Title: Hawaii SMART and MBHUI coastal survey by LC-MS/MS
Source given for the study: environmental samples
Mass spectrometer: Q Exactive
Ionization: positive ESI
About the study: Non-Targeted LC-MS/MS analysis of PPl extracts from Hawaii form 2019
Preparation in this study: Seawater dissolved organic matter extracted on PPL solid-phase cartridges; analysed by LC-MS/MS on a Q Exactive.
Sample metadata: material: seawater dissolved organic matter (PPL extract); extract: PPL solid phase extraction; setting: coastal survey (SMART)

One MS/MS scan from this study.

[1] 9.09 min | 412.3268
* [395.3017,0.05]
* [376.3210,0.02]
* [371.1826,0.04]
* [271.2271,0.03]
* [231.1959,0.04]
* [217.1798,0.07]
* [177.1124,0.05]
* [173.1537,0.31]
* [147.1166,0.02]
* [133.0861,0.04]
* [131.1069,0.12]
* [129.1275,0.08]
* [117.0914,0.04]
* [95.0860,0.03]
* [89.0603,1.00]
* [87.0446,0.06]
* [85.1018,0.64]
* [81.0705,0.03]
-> Ion C20H46NO7+, likely [M+NH4]+ of C20H42O7; structure open. Class: Organooxygen compounds. (p = 0.98).
Fragment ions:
85.1018 C6H13+
87.0446 C4H7O2+
89.0603 C4H9O2+
129.1275 C8H17O+
131.1069 C7H15O2+
173.1537 C10H21O2+
177.1124 C8H17O4+
217.1798 C12H25O3+
395.3017 C20H43O7+ loss of NH3
